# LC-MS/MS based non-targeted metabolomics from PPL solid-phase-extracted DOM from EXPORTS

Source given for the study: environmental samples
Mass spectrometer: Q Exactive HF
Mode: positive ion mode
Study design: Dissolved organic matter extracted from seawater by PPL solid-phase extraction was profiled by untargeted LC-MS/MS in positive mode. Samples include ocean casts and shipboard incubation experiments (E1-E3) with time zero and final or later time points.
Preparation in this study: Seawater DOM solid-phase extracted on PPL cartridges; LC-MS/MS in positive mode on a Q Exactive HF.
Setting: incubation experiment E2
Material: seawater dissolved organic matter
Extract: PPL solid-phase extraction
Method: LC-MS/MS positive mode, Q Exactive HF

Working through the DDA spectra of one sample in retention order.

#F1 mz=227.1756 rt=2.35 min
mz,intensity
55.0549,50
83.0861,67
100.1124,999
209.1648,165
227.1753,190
Composition C12H23N2O2+; not identified further.
Peak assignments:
- 55.0549: C4H7+ (loss of C8H16N2O2)
- 83.0861: C6H11+ (loss of C6H12N2O2)
- 100.1124: C6H14N+ (loss of C6H9NO2)
- 209.1648: C12H21N2O+ (loss of H2O)
- 227.1753: C12H23N2O2+ (precursor)

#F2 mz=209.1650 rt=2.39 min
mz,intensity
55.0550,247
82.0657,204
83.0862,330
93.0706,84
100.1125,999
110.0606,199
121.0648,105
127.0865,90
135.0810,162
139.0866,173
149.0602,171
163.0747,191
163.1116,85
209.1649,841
Composition C12H21N2O+; not identified further.
Peak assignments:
- 55.0550: C4H7+ (loss of C8H14N2O)
- 82.0657: C5H8N+ (loss of C7H13NO)
- 83.0862: C6H11+ (loss of C6H10N2O)
- 93.0706: C7H9+ (loss of C5H12N2O)
- 100.1125: C6H14N+ (loss of C6H7NO)
- 110.0606: C6H8NO+ (loss of C6H13N)
- 121.0648: C8H9O+ (loss of C4H12N2)
- 127.0865: C6H11N2O+ (loss of C6H10)
- 135.0810: C9H11O+ (loss of C3H10N2)
- 139.0866: C7H11N2O+ (loss of C5H10)
- 163.1116: C11H15O+ (loss of CH6N2)
- 209.1649: C12H21N2O+ (precursor)

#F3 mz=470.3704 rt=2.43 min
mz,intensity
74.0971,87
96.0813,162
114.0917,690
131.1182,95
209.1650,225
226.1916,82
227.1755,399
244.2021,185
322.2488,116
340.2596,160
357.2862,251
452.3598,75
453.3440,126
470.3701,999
Composition C24H48N5O4+; not identified further. Class: Carboxylic acids and derivatives.
Peak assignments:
- 74.0971: C4H12N+
- 96.0813: C6H10N+
- 114.0917: C6H12NO+
- 131.1182: C6H15N2O+
- 209.1650: C12H21N2O+
- 226.1916: C12H24N3O+
- 227.1755: C12H23N2O2+
- 244.2021: C12H26N3O2+
- 357.2862: C18H37N4O3+ (loss of C6H11NO)
- 452.3598: C24H46N5O3+ (loss of H2O)
- 453.3440: C24H45N4O4+ (loss of NH3)
- 470.3701: C24H48N5O4+ (precursor)

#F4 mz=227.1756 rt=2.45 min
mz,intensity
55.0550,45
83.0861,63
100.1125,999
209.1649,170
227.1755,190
Composition C12H23N2O2+; not identified further.
Peak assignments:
- 55.0550: C4H7+ (loss of C8H16N2O2)
- 83.0861: C6H11+ (loss of C6H12N2O2)
- 100.1125: C6H14N+ (loss of C6H9NO2)
- 209.1649: C12H21N2O+ (loss of H2O)
- 227.1755: C12H23N2O2+ (precursor)

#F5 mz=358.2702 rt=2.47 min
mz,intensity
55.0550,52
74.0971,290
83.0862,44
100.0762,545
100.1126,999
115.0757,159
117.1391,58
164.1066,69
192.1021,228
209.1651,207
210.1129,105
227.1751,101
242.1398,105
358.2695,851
Likely formula C18H35N3O4 ([M+H]+, ion C18H36N3O4+).
Peak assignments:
- 55.0550: C4H7+
- 74.0971: C4H12N+
- 83.0862: C6H11+
- 100.0762: C5H10NO+
- 100.1126: C6H14N+
- 115.0757: C6H11O2+
- 117.1391: C6H17N2+
- 164.1066: C10H14NO+ (loss of C8H22N2O3)
- 192.1021: C11H14NO2+ (loss of C7H22N2O2)
- 209.1651: C12H21N2O+ (loss of C6H15NO3)
- 242.1398: C12H20NO4+ (loss of C6H16N2)
- 358.2695: C18H36N3O4+ (precursor)

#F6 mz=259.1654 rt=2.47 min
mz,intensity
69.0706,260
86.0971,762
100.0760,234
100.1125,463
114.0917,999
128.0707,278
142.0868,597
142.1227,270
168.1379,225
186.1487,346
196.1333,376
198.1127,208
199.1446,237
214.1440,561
Likely formula C12H22N2O4 ([M+H]+, ion C12H23N2O4+).
Peak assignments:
- 69.0706: C5H9+ (loss of C7H14N2O4)
- 86.0971: C5H12N+ (loss of C7H11NO4)
- 100.0760: C5H10NO+ (loss of C7H13NO3)
- 100.1125: C6H14N+ (loss of C6H9NO4)
- 114.0917: C6H12NO+ (loss of C6H11NO3)
- 128.0707: C6H10NO2+ (loss of C6H13NO2)
- 142.0868: C7H12NO2+ (loss of C5H11NO2)
- 142.1227: C8H16NO+ (loss of C4H7NO3)
- 168.1379: C10H18NO+ (loss of C2H5NO3)
- 186.1487: C10H20NO2+ (loss of C2H3NO2)
- 196.1333: C11H18NO2+ (loss of CH5NO2)
- 198.1127: C10H16NO3+ (loss of C2H7NO)
- 199.1446: C10H19N2O2+ (loss of C2H4O2)
- 214.1440: C11H20NO3+ (loss of CH3NO)

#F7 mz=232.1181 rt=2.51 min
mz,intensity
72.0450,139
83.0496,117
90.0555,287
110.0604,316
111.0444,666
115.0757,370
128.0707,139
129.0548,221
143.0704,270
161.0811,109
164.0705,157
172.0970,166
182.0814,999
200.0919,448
Likely formula C10H17NO5 ([M+H]+, ion C10H18NO5+). Class: Carboxylic acids and derivatives.
Peak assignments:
- 72.0450: C3H6NO+ (loss of C7H12O4)
- 83.0496: C5H7O+ (loss of C5H11NO4)
- 90.0555: C3H8NO2+ (loss of C7H10O3)
- 110.0604: C6H8NO+ (loss of C4H10O4)
- 111.0444: C6H7O2+ (loss of C4H11NO3)
- 115.0757: C6H11O2+ (loss of C4H7NO3)
- 128.0707: C6H10NO2+ (loss of C4H8O3)
- 129.0548: C6H9O3+ (loss of C4H9NO2)
- 143.0704: C7H11O3+ (loss of C3H7NO2)
- 161.0811: C7H13O4+ (loss of C3H5NO)
- 164.0705: C9H10NO2+ (loss of CH8O3)
- 172.0970: C8H14NO3+ (loss of C2H4O2)
- 182.0814: C9H12NO3+ (loss of CH6O2)
- 200.0919: C9H14NO4+ (loss of CH4O)

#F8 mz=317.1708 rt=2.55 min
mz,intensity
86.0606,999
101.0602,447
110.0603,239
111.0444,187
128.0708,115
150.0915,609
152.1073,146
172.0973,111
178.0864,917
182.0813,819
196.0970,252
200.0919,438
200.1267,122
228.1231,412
Likely formula C14H24N2O6 ([M+H]+, ion C14H25N2O6+).
Peak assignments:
- 86.0606: C4H8NO+
- 101.0602: C5H9O2+
- 110.0603: C6H8NO+
- 111.0444: C6H7O2+
- 128.0708: C6H10NO2+ (loss of C8H15NO4)
- 150.0915: C9H12NO+ (loss of C5H13NO5)
- 152.1073: C9H14NO+ (loss of C5H11NO5)
- 172.0973: C8H14NO3+ (loss of C6H11NO3)
- 182.0813: C9H12NO3+ (loss of C5H13NO3)
- 196.0970: C10H14NO3+ (loss of C4H11NO3)
- 200.0919: C9H14NO4+ (loss of C5H11NO2)
- 228.1231: C11H18NO4+ (loss of C3H7NO2)
Chance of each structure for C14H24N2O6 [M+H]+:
- 4-{5-[(3-carboxypropyl)carbamoyl]pentanamido}butanoic acid, O=C(O)CCCNC(=O)CCCCC(=O)NCCCC(=O)O (18%)
- none of these (82%)

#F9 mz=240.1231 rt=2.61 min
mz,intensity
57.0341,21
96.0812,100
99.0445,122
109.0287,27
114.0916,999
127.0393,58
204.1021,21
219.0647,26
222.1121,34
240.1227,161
Likely formula C12H17NO4 ([M+H]+, ion C12H18NO4+).
Peak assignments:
- 96.0812: C6H10N+ (loss of C6H8O4)
- 99.0445: C5H7O2+ (loss of C7H11NO2)
- 114.0916: C6H12NO+ (loss of C6H6O3)
- 127.0393: C6H7O3+ (loss of C6H11NO)
- 240.1227: C12H18NO4+ (precursor)

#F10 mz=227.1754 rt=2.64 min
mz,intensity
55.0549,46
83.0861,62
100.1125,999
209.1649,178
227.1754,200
Composition C12H23N2O2+; not identified further.
Peak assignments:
- 55.0549: C4H7+ (loss of C8H16N2O2)
- 83.0861: C6H11+ (loss of C6H12N2O2)
- 100.1125: C6H14N+ (loss of C6H9NO2)
- 209.1649: C12H21N2O+ (loss of H2O)
- 227.1754: C12H23N2O2+ (precursor)

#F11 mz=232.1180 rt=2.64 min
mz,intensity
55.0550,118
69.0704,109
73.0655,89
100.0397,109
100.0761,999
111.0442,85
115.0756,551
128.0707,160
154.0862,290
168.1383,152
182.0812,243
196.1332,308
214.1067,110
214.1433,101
Likely formula C10H17NO5 ([M+H]+, ion C10H18NO5+).
Peak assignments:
- 55.0550: C4H7+ (loss of C6H11NO5)
- 69.0704: C5H9+ (loss of C5H9NO5)
- 73.0655: C4H9O+ (loss of C6H9NO4)
- 100.0397: C4H6NO2+ (loss of C6H12O3)
- 100.0761: C5H10NO+ (loss of C5H8O4)
- 111.0442: C6H7O2+ (loss of C4H11NO3)
- 115.0756: C6H11O2+ (loss of C4H7NO3)
- 128.0707: C6H10NO2+ (loss of C4H8O3)
- 154.0862: C8H12NO2+ (loss of C2H6O3)
- 182.0812: C9H12NO3+ (loss of CH6O2)

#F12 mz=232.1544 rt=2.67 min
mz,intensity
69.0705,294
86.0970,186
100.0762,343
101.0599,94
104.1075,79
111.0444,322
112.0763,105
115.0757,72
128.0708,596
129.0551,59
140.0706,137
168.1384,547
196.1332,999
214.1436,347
Composition C11H22NO4+; not identified further.
Peak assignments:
- 69.0705: C5H9+ (loss of C6H13NO4)
- 86.0970: C5H12N+ (loss of C6H10O4)
- 100.0762: C5H10NO+ (loss of C6H12O3)
- 101.0599: C5H9O2+ (loss of C6H13NO2)
- 104.1075: C5H14NO+ (loss of C6H8O3)
- 111.0444: C6H7O2+ (loss of C5H15NO2)
- 112.0763: C6H10NO+ (loss of C5H12O3)
- 115.0757: C6H11O2+ (loss of C5H11NO2)
- 128.0708: C6H10NO2+ (loss of C5H12O2)
- 129.0551: C6H9O3+ (loss of C5H13NO)
- 168.1384: C10H18NO+ (loss of CH2O2 + H2O)
- 196.1332: C11H18NO2+ (loss of 2 H2O)
- 214.1436: C11H20NO3+ (loss of H2O)

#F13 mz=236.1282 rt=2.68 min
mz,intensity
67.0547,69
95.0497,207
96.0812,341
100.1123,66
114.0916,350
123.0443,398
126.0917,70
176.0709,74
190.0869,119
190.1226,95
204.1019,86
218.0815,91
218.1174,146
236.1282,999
Composition C13H18NO3+; not identified further.
Peak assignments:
- 67.0547: C5H7+ (loss of C8H11NO3)
- 95.0497: C6H7O+ (loss of C7H11NO2)
- 96.0812: C6H10N+ (loss of C7H8O3)
- 100.1123: C6H14N+ (loss of C7H4O3)
- 114.0916: C6H12NO+ (loss of C7H6O2)
- 123.0443: C7H7O2+ (loss of C6H11NO)
- 126.0917: C7H12NO+ (loss of C6H6O2)
- 176.0709: C10H10NO2+ (loss of C3H8O)
- 190.0869: C11H12NO2+ (loss of C2H6O)
- 190.1226: C12H16NO+ (loss of CH2O2)
- 204.1019: C12H14NO2+ (loss of CH4O)
- 218.1174: C13H16NO2+ (loss of H2O)
- 236.1282: C13H18NO3+ (precursor)

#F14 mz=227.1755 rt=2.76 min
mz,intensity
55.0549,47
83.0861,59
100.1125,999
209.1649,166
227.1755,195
Composition C12H23N2O2+; not identified further.
Peak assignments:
- 55.0549: C4H7+ (loss of C8H16N2O2)
- 83.0861: C6H11+ (loss of C6H12N2O2)
- 100.1125: C6H14N+ (loss of C6H9NO2)
- 209.1649: C12H21N2O+ (loss of H2O)
- 227.1755: C12H23N2O2+ (precursor)

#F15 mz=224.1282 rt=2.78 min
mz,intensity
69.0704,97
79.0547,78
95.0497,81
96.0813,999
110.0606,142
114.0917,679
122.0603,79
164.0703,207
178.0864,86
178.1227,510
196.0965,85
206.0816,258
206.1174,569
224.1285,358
Composition C12H18NO3+; not identified further.
Peak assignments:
- 69.0704: C5H9+ (loss of C7H9NO3)
- 79.0547: C6H7+ (loss of C6H11NO3)
- 95.0497: C6H7O+ (loss of C6H11NO2)
- 96.0813: C6H10N+ (loss of C6H8O3)
- 110.0606: C6H8NO+ (loss of C6H10O2)
- 114.0917: C6H12NO+ (loss of C6H6O2)
- 122.0603: C7H8NO+ (loss of C5H10O2)
- 164.0703: C9H10NO2+ (loss of C3H8O)
- 178.0864: C10H12NO2+ (loss of C2H6O)
- 178.1227: C11H16NO+ (loss of CH2O2)
- 206.1174: C12H16NO2+ (loss of H2O)
- 224.1285: C12H18NO3+ (precursor)

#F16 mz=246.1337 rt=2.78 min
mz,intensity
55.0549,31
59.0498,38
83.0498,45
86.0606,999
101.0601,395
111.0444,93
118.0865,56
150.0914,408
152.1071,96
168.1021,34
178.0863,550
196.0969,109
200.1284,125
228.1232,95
Composition C11H20NO5+; not identified further. Class: Carboxylic acids and derivatives.
Peak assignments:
- 83.0498: C5H7O+ (loss of C6H13NO4)
- 86.0606: C4H8NO+ (loss of C7H12O4)
- 101.0601: C5H9O2+ (loss of C6H11NO3)
- 111.0444: C6H7O2+ (loss of C5H13NO3)
- 118.0865: C5H12NO2+ (loss of C6H8O3)
- 150.0914: C9H12NO+ (loss of C2H8O4)
- 152.1071: C9H14NO+ (loss of C2H6O4)
- 178.0863: C10H12NO2+ (loss of CH8O3)
- 196.0969: C10H14NO3+ (loss of CH6O2)
- 200.1284: C10H18NO3+ (loss of CH2O2)
- 228.1232: C11H18NO4+ (loss of H2O)

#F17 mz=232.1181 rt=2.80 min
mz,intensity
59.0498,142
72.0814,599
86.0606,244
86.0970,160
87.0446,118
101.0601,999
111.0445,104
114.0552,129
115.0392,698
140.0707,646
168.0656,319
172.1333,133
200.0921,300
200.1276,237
Likely formula C10H17NO5 ([M+H]+, ion C10H18NO5+). Class: Carboxylic acids and derivatives.
Peak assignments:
- 59.0498: C3H7O+ (loss of C7H11NO4)
- 72.0814: C4H10N+ (loss of C6H8O5)
- 86.0606: C4H8NO+ (loss of C6H10O4)
- 86.0970: C5H12N+ (loss of C5H6O5)
- 87.0446: C4H7O2+ (loss of C6H11NO3)
- 101.0601: C5H9O2+ (loss of C5H9NO3)
- 111.0445: C6H7O2+ (loss of C4H11NO3)
- 114.0552: C5H8NO2+ (loss of C5H10O3)
- 115.0392: C5H7O3+ (loss of C5H11NO2)
- 140.0707: C7H10NO2+ (loss of C3H8O3)
- 168.0656: C8H10NO3+ (loss of C2H8O2)
- 200.0921: C9H14NO4+ (loss of CH4O)

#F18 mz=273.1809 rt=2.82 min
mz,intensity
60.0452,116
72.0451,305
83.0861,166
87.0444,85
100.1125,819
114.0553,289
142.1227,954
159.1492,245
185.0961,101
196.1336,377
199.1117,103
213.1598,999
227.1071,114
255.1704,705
Likely formula C13H24N2O4 ([M+H]+, ion C13H25N2O4+).
Peak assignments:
- 60.0452: C2H6NO+
- 72.0451: C3H6NO+
- 83.0861: C6H11+ (loss of C7H14N2O4)
- 87.0444: C4H7O2+ (loss of C9H18N2O2)
- 100.1125: C6H14N+ (loss of C7H11NO4)
- 114.0553: C5H8NO2+ (loss of C8H17NO2)
- 142.1227: C8H16NO+ (loss of C5H9NO3)
- 159.1492: C8H19N2O+ (loss of C5H6O3)
- 196.1336: C11H18NO2+ (loss of C2H7NO2)
- 213.1598: C11H21N2O2+ (loss of C2H4O2)
- 255.1704: C13H23N2O3+ (loss of H2O)
Chance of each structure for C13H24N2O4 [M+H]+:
- CC(=O)NCCCCCCNC(=O)CCCC(=O)O (in silico) (10%)
- none of these (90%)

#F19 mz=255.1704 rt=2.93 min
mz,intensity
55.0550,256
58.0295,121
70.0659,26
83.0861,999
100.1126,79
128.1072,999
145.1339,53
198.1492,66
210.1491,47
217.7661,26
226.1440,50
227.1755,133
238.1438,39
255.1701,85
Composition C13H23N2O3+; not identified further.
Peak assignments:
- 55.0550: C4H7+
- 58.0295: C2H4NO+ (loss of C11H19NO2)
- 83.0861: C6H11+ (loss of C7H12N2O3)
- 100.1126: C6H14N+ (loss of C7H9NO3)
- 128.1072: C7H14NO+ (loss of C6H9NO2)
- 145.1339: C7H17N2O+ (loss of C6H6O2)
- 198.1492: C11H20NO2+ (loss of C2H3NO)
- 210.1491: C12H20NO2+ (loss of CH3NO)
- 226.1440: C12H20NO3+ (loss of CH3N)
- 227.1755: C12H23N2O2+ (loss of CO)
- 255.1701: C13H23N2O3+ (precursor)

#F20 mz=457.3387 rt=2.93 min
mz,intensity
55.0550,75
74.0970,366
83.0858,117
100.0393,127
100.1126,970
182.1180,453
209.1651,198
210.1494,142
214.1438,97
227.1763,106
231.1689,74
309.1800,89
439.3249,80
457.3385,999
Likely formula C23H44N4O5 ([M+H]+, ion C23H45N4O5+). Class: Carboxylic acids and derivatives.
Peak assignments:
- 55.0550: C4H7+
- 74.0970: C4H12N+
- 83.0858: C6H11+
- 100.0393: C4H6NO2+
- 100.1126: C6H14N+
- 182.1180: C10H16NO2+
- 209.1651: C12H21N2O+
- 210.1494: C12H20NO2+
- 214.1438: C11H20NO3+
- 227.1763: C12H23N2O2+
- 457.3385: C23H45N4O5+ (precursor)
Chance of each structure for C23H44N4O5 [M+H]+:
- COC(=O)CCC(=O)NCCCCCCNC(=O)CCCCC(=O)NCCCCCCN (in silico) (16%)
- none of these (84%)
